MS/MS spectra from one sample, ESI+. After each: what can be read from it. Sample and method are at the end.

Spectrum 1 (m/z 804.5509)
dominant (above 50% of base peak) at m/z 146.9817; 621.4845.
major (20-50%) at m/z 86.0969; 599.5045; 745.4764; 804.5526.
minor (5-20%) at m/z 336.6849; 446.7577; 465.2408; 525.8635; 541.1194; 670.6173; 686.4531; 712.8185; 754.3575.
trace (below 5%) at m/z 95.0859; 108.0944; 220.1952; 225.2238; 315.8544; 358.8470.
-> C44H80NNaO8P+; most likely C44H80NO8P as [M+Na]+. No structure assigned. Likely class: Glycerophospholipids. Confidence 0.93. tR 390 s.

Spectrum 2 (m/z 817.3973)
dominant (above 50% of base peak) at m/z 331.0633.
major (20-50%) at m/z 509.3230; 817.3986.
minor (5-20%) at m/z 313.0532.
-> C41H62NaO15+; most likely C41H62O15 as [M+Na]+. No structure assigned. Confidence 0.96. tR 411 s.

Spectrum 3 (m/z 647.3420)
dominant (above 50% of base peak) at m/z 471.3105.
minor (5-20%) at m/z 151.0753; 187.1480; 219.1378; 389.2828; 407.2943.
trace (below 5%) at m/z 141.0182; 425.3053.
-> C35H51O11+; most likely C35H50O11 as [M+H]+. No structure assigned. Confidence 0.96. tR 383 s.

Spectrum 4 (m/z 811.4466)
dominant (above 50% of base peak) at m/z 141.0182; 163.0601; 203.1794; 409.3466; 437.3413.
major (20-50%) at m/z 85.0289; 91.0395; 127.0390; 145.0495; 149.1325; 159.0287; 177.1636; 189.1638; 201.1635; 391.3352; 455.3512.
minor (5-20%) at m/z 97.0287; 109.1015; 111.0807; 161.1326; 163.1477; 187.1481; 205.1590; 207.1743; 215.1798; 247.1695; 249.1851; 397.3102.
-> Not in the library, but it fragments like (3beta,5xi,9xi)-3-{[2-O-(beta-D-Glucopyranosyl)-beta-D-glucopyranosyl]oxy}-23-hydroxyolean-12-en-28-oic acid (CC1(C)CCC2(C(=O)O)CCC3(C)C(=CCC4C5(C)CCC(OC6OC(CO)C(O)C(O)C6OC6OC(CO)C(O)C(O)C6O)C(C)(CO)C5CCC43C)C2C1) offset by +13.9793 = +O -H2. (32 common, 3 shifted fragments) Ion C42H67O15+, neutral C42H66O15. Reads as CH2 oxidized to a carbonyl. The scaffold is a hypothesis. tR 400 s.

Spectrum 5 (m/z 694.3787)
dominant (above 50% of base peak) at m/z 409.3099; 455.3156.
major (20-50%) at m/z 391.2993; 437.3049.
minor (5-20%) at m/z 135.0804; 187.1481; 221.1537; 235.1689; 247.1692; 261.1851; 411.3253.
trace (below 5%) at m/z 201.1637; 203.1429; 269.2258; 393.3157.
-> C36H56NO12+; most likely C36H52O12 as [M+NH4]+. No structure assigned. Confidence 0.99. tR 408 s.

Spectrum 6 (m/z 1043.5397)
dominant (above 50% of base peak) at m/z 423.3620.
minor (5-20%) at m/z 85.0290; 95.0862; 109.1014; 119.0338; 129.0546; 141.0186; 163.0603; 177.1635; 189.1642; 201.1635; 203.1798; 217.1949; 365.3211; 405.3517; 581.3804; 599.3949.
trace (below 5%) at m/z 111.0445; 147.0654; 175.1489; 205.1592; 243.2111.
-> Composition C52H83O21+; not identified further. Confidence 0.98. tR 437 s.

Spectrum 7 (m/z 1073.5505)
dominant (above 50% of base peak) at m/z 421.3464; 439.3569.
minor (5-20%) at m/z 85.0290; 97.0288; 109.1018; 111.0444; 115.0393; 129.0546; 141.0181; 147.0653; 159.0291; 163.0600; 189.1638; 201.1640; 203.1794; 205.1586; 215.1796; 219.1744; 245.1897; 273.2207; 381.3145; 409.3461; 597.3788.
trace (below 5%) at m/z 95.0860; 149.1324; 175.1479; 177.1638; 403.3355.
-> C53H85O22+; most likely C53H84O22 as [M+H]+. No structure assigned. Confidence 0.91. tR 404 s.

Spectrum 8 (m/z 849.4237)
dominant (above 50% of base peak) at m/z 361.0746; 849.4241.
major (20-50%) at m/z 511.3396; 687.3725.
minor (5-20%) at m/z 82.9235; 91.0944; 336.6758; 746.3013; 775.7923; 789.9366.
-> Composition C42H66NaO16+; not identified further. Confidence 0.97. tR 394 s.

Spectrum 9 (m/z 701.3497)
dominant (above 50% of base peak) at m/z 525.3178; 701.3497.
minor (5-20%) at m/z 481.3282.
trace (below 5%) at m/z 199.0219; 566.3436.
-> C36H54NaO12+; most likely C36H54O12 as [M+Na]+. No structure assigned. Confidence 0.97. tR 413 s.

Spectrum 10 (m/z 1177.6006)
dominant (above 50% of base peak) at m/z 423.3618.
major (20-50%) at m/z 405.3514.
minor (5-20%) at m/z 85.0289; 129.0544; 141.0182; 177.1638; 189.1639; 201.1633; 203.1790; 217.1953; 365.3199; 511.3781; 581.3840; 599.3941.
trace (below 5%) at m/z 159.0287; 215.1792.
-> Composition C57H93O25+; not identified further. Confidence 0.99. tR 383 s.

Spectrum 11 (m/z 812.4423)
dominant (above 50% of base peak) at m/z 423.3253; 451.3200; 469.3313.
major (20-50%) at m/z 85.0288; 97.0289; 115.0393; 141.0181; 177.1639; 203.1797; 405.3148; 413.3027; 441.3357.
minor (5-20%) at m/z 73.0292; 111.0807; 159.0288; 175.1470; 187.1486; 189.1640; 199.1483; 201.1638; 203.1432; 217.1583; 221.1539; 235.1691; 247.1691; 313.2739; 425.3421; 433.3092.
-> C41H66NO15+; most likely C41H62O15 as [M+NH4]+. No structure assigned. Confidence 0.98. tR 411 s.

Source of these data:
Organism: Medicago lupulina
Acquired on: Orbitrap Fusion
Setting: botanical garden, adult live plants
Dataset: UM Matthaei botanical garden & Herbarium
